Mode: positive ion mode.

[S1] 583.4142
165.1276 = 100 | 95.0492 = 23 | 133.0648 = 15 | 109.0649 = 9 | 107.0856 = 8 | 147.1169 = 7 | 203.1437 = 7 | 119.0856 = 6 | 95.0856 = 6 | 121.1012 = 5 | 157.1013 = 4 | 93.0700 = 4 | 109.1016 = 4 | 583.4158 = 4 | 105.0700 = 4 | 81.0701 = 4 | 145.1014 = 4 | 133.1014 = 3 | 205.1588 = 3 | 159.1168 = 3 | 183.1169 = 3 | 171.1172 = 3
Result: Composition C40H55O3+; not identified further. Another ion of the same compound would help confirm this. (p = 0.98). Retention time: 10.4 min.
Fragment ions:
m/z 93.0700 C7H9+
m/z 95.0492 C6H7O+
m/z 95.0856 C7H11+
m/z 107.0856 C8H11+
m/z 109.0649 C7H9O+
m/z 109.1016 C8H13+
m/z 119.0856 C9H11+
m/z 133.0648 C9H9O+
m/z 147.1169 C11H15+
m/z 157.1013 C12H13+
m/z 165.1276 C11H17O+
m/z 203.1437 C14H19O+
m/z 583.4158 C40H55O3+ precursor

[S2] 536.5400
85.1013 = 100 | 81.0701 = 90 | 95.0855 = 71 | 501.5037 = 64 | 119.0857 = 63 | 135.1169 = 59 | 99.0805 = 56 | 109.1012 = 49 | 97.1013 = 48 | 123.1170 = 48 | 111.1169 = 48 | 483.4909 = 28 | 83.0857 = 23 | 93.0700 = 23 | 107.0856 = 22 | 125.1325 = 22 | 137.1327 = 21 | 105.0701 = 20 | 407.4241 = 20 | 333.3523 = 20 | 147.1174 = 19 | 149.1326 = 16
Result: Best ion formula, uncertain: C35H70NO2+. (p = 0.61). Retention time: 10.4 min.
Fragment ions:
m/z 81.0701 C6H9+
m/z 83.0857 C6H11+
m/z 85.1013 C6H13+
m/z 93.0700 C7H9+
m/z 95.0855 C7H11+
m/z 97.1013 C7H13+
m/z 99.0805 C6H11O+
m/z 105.0701 C8H9+
m/z 107.0856 C8H11+
m/z 109.1012 C8H13+
m/z 111.1169 C8H15+
m/z 119.0857 C9H11+
m/z 123.1170 C9H15+
m/z 125.1325 C9H17+
m/z 135.1169 C10H15+
m/z 137.1327 C10H17+
m/z 147.1174 C11H15+
m/z 149.1326 C11H17+
m/z 333.3523 C24H45+
m/z 407.4241 C28H55O+
m/z 483.4909 C35H63+ (2 H2O + NH3 lost)
m/z 501.5037 C35H65O+ (H2O + NH3 lost)

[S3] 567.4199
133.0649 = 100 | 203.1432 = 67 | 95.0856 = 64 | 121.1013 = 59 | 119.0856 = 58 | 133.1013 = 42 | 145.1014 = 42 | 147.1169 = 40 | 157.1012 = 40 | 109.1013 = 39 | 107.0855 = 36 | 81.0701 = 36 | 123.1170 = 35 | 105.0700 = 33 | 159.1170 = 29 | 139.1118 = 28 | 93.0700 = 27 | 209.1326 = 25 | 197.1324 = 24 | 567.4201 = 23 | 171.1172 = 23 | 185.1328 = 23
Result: Composition C40H55O2+; not identified further. Class: Prenol lipids. (p = 0.99). Retention time: 10.5 min.
Fragment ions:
m/z 81.0701 C6H9+
m/z 93.0700 C7H9+
m/z 95.0856 C7H11+
m/z 105.0700 C8H9+
m/z 107.0855 C8H11+
m/z 109.1013 C8H13+
m/z 119.0856 C9H11+
m/z 123.1170 C9H15+
m/z 133.0649 C9H9O+
m/z 139.1118 C9H15O+
m/z 145.1014 C11H13+
m/z 147.1169 C11H15+
m/z 157.1012 C12H13+
m/z 159.1170 C12H15+
m/z 171.1172 C13H15+
m/z 185.1328 C14H17+
m/z 197.1324 C15H17+
m/z 203.1432 C14H19O+
m/z 209.1326 C16H17+
m/z 567.4201 C40H55O2+ precursor

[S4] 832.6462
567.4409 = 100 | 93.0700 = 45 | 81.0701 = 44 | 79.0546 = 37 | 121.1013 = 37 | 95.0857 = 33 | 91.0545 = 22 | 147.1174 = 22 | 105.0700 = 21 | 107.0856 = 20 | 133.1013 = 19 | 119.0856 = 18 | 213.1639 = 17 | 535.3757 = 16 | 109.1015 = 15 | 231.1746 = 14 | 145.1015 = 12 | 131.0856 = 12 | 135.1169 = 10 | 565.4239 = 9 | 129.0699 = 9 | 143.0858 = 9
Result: Level 3: TG 50:10 | C53H82O6 | [M+NH4]+. Only the total of carbons and double bonds is known. Retention time: 10.6 min.
Fragment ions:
m/z 79.0546 C6H7+
m/z 81.0701 C6H9+
m/z 91.0545 C7H7+
m/z 93.0700 C7H9+
m/z 95.0857 C7H11+
m/z 105.0700 C8H9+
m/z 107.0856 C8H11+
m/z 109.1015 C8H13+
m/z 119.0856 C9H11+
m/z 129.0699 C10H9+
m/z 131.0856 C10H11+
m/z 135.1169 C10H15+
m/z 143.0858 C11H11+
m/z 145.1015 C11H13+
m/z 147.1174 C11H15+
m/z 213.1639 C16H21+
m/z 231.1746 C16H23O+
m/z 565.4239 C37H57O4+
m/z 567.4409 C37H59O4+

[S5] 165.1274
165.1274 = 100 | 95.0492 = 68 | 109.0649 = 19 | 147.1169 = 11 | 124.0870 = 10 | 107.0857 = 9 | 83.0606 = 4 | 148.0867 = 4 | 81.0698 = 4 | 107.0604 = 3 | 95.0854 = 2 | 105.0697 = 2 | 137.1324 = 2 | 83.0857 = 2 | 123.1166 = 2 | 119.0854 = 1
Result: Composition C11H17O+; not identified further. (p = 1.00). Retention time: 10.6 min.
Fragment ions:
m/z 81.0698 C6H9+ (C5H8O lost)
m/z 95.0492 C6H7O+ (C5H10 lost)
m/z 107.0857 C8H11+ (C3H6O lost)
m/z 109.0649 C7H9O+ (C4H8 lost)
m/z 147.1169 C11H15+ (H2O lost)
m/z 165.1274 C11H17O+ precursor

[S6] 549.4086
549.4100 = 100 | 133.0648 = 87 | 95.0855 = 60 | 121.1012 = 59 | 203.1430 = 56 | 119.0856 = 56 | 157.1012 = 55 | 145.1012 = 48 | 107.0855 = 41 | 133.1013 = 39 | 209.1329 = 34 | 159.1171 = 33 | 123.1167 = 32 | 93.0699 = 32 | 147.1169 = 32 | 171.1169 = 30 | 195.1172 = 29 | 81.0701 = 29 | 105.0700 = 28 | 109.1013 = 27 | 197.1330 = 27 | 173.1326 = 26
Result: Best ion formula, uncertain: C40H53O+. Class: Prenol lipids. (p = 0.76). Retention time: 10.6 min.
Fragment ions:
m/z 81.0701 C6H9+
m/z 93.0699 C7H9+
m/z 95.0855 C7H11+
m/z 105.0700 C8H9+
m/z 107.0855 C8H11+
m/z 109.1013 C8H13+
m/z 119.0856 C9H11+
m/z 123.1167 C9H15+
m/z 133.0648 C9H9O+
m/z 145.1012 C11H13+
m/z 147.1169 C11H15+
m/z 157.1012 C12H13+
m/z 159.1171 C12H15+
m/z 171.1169 C13H15+
m/z 173.1326 C13H17+
m/z 195.1172 C15H15+
m/z 197.1330 C15H17+
m/z 203.1430 C14H19O+
m/z 209.1329 C16H17+
m/z 549.4100 C40H53O+ precursor

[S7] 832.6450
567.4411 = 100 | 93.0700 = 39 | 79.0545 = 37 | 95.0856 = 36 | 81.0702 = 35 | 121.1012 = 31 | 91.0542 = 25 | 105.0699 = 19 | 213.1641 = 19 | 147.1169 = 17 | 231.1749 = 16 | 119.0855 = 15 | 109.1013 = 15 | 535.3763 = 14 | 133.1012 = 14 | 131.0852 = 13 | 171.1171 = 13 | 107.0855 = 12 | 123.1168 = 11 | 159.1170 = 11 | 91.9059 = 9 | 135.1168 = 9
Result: Lipid: TG 50:10 (C53H82O6, [M+NH4]+). Retention time: 10.7 min.
Fragment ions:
m/z 79.0545 C6H7+
m/z 81.0702 C6H9+
m/z 91.0542 C7H7+
m/z 93.0700 C7H9+
m/z 95.0856 C7H11+
m/z 105.0699 C8H9+
m/z 107.0855 C8H11+
m/z 109.1013 C8H13+
m/z 119.0855 C9H11+
m/z 123.1168 C9H15+
m/z 131.0852 C10H11+
m/z 135.1168 C10H15+
m/z 147.1169 C11H15+
m/z 159.1170 C12H15+
m/z 171.1171 C13H15+
m/z 213.1641 C16H21+
m/z 231.1749 C16H23O+
m/z 567.4411 C37H59O4+

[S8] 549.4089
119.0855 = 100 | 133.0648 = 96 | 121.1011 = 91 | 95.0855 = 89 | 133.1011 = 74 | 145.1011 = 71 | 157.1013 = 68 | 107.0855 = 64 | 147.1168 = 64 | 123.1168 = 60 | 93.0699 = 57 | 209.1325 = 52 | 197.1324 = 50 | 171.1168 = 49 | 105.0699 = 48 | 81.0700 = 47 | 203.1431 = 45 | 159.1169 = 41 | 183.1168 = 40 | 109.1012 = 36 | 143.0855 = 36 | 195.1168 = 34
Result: Best ion formula, uncertain: C40H53O+. Class: Prenol lipids. (p = 0.76). Retention time: 10.7 min.
Fragment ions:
m/z 81.0700 C6H9+
m/z 93.0699 C7H9+
m/z 95.0855 C7H11+
m/z 105.0699 C8H9+
m/z 107.0855 C8H11+
m/z 109.1012 C8H13+
m/z 119.0855 C9H11+
m/z 123.1168 C9H15+
m/z 133.0648 C9H9O+
m/z 143.0855 C11H11+
m/z 145.1011 C11H13+
m/z 147.1168 C11H15+
m/z 157.1013 C12H13+
m/z 159.1169 C12H15+
m/z 171.1168 C13H15+
m/z 183.1168 C14H15+
m/z 195.1168 C15H15+
m/z 197.1324 C15H17+
m/z 203.1431 C14H19O+
m/z 209.1325 C16H17+

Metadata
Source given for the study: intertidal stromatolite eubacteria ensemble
Instrument: Q Exactive
Preparation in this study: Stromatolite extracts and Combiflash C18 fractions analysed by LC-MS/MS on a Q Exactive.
Setting: intertidal pool
Data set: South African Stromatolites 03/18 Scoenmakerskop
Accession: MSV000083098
